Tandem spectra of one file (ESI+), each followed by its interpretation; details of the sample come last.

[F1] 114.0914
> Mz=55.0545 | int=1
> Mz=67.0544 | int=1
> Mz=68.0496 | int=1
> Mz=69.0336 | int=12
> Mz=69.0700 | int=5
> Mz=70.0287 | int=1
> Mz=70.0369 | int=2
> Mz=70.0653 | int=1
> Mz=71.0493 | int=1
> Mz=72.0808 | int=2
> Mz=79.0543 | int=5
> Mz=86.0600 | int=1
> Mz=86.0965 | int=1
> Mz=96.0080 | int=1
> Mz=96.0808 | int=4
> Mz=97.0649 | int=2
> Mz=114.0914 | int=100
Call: Peaks explained: 97.0649 C6H9O+, 96.0808 C6H10N+, 79.0543 C6H7+, 72.0808 C4H10N+, 69.0700 C5H9+, 69.0336 C4H5O+. Ion formula C6H12NO+; adduct and structure open. Retention 466 s.

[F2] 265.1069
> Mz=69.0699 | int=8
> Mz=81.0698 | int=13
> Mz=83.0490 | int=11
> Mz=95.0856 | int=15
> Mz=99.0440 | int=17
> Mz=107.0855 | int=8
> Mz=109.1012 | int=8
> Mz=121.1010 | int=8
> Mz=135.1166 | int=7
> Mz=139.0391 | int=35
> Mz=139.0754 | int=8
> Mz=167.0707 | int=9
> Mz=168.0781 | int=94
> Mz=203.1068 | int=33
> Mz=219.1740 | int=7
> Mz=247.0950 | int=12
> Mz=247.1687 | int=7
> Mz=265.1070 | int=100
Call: Assigned ions: 203.1068 C13H15O2+, 139.0391 C7H7O3+, 99.0440 C5H7O2+, 95.0856 C7H11+. Ion formula C14H17O5+; adduct and structure open. Retention 461 s.

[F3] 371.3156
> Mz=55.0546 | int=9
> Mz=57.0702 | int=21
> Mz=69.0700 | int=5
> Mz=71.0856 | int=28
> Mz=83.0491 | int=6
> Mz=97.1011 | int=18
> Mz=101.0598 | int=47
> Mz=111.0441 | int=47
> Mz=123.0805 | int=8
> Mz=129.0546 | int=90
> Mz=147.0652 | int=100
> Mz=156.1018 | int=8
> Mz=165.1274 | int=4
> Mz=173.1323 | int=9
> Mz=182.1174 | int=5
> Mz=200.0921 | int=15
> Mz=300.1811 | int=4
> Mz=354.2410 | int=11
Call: Level 3: C22H42O4 | [M+H]+ | Di(2-ethylhexyl) adipate or isomer | C(OC(=O)CCCCC(=O)OCC(CC)CCCC)C(CC)CCCC. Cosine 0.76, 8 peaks. Retention 460 s.

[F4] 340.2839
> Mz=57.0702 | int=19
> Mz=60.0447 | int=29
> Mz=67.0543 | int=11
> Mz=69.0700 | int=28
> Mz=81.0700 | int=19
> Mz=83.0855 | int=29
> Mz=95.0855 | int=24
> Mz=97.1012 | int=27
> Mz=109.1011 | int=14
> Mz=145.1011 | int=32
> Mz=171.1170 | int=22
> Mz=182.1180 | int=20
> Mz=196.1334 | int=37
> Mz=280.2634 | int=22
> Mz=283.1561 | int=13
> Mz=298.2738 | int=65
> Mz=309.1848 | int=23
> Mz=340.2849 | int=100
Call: Ion formula probably C20H38NO3+. Retention 462 s.

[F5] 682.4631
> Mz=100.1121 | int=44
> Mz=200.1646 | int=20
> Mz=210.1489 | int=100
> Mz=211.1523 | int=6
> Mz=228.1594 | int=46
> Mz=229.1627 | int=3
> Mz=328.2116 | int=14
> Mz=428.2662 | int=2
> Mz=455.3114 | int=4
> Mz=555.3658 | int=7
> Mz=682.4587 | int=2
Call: Level 2: Enniatin A | C36H63N3O9 | [M+H]+ | CCC(C)C1C(=O)OC(C(C)C)C(=O)N(C)C(C(C)CC)C(=O)OC(C(C)C)C(=O)N(C)C(C(C)CC)C(=O)OC(C(C)C)C(=O)N1C A positional isomer or stereoisomer could give the same spectrum. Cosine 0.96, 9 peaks. Retention 460 s.

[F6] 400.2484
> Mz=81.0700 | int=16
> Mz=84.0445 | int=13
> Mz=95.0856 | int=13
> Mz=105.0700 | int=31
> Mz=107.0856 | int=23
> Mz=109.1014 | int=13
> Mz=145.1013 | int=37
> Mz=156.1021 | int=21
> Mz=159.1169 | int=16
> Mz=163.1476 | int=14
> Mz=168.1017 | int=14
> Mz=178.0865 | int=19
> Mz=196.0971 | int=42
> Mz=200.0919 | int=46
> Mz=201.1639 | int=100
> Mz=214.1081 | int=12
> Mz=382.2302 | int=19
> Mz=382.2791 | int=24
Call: Likely formula C24H33NO4 ([M+H]+, ion C24H34NO4+). Retention 463 s.
Structure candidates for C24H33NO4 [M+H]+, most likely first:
- CC=CC=CC1C=CC2CC(C)CCC2C1(C)C(=O)C1C(=O)NC(C(C)O)C1=O 0.17
- CC=CC=CC1C=CC2CC(C)CCC2C1(C)C(=O)C1=C(O)C(CO)N(C)C1=O (in silico) 0.07
- none of these 0.76

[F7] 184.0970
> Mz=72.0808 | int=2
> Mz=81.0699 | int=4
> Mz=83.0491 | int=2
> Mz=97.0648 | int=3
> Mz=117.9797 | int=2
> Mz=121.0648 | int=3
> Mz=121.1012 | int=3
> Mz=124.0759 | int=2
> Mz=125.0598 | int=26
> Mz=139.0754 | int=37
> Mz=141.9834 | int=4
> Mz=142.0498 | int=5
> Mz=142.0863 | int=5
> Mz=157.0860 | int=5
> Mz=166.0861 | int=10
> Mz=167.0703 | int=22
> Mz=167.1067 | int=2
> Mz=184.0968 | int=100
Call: Peaks explained: 167.0703 C9H11O3+, 166.0861 C9H12NO2+, 157.0860 C8H13O3+, 142.0498 C6H8NO3+, 139.0754 C8H11O2+, 125.0598 C7H9O2+. Likely formula C9H13NO3 ([M+H]+, ion C9H14NO3+). Retention 465 s.
Structure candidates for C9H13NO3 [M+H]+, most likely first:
- 3-Aipta, CC(=O)C1=C(O)C(C(C)C)NC1=O 0.15
- none of these 0.85

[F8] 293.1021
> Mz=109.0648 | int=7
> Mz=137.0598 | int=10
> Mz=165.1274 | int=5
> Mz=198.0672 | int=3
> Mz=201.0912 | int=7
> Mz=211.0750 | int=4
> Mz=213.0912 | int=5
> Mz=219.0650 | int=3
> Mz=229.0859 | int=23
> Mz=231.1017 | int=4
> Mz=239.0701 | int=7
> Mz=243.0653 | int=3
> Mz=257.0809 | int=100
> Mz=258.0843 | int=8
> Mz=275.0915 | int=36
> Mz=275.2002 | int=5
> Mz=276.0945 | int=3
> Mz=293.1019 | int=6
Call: Neutral losses: H2O (water) to 275.0915, H4O2 (two waters) to 257.0809. Level 3: C15H16O6 | [M+H]+ | Altenuene or isomer | C12=CC(O)C(O)CC1(C)OC(=O)c1c(O)cc(OC)cc12. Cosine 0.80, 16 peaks. Retention 465 s.

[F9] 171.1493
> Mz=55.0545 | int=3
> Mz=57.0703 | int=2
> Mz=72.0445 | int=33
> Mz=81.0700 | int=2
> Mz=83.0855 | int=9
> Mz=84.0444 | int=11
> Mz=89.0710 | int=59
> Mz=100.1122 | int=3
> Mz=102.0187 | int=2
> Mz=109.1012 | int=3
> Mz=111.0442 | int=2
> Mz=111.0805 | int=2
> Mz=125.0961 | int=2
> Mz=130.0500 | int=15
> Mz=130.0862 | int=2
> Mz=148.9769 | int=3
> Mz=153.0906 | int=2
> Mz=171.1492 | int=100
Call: Fragments: 89.0710 C3H9N2O+, 84.0444 C4H6NO+, 83.0855 C6H11+, 72.0445 C3H6NO+. Likely formula C9H18N2O ([M+H]+, ion C9H19N2O+). Retention 462 s.
Structure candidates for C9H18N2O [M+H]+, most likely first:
- 3-Cyclohexyl-1,1-dimethylurea, CN(C)C(=O)NC1CCCCC1 0.14
- none of these 0.86

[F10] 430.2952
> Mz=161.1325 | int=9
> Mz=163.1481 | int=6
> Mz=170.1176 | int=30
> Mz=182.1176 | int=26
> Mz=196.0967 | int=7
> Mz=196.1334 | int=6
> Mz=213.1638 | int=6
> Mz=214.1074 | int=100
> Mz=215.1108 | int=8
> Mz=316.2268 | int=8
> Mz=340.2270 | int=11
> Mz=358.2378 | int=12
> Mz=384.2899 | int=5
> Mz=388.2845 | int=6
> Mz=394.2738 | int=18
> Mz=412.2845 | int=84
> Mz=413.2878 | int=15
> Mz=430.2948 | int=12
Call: The precursor loses H2O (water) to 412.2845. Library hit: CCC(C)c1c(O)c(C(=O)C2C3C(C)CC(C)CC3C=CC2C2(C)OC2C)c(O)n1C; C26H39NO4; [M+H]+. Retention 464 s.

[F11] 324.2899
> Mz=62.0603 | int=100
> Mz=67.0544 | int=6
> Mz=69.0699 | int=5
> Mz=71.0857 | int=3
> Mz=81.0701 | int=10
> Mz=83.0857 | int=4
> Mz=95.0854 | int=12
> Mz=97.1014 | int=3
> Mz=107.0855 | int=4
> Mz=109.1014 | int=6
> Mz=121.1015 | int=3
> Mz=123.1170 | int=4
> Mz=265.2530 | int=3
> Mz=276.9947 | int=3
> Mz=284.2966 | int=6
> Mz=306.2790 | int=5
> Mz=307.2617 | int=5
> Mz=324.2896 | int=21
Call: Main product ions: 95.0854 C7H11+, 62.0603 C2H8NO+. [M+H]+ of NAE 18:2, C20H37NO2. Retention 460 s.

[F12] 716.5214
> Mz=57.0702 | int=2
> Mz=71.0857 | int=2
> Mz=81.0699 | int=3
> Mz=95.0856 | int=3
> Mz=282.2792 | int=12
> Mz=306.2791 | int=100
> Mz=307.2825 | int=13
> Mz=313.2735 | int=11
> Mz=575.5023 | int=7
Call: [M+H]+ of PE 34:2, C39H74NO8P. Retention 463 s.

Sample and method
Instrument: Q Exactive
Method: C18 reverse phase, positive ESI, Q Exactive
Run type: blank
Project: Chemical and Genetic Fungal Diversity
Tags: LCMS, ALTERNARIA
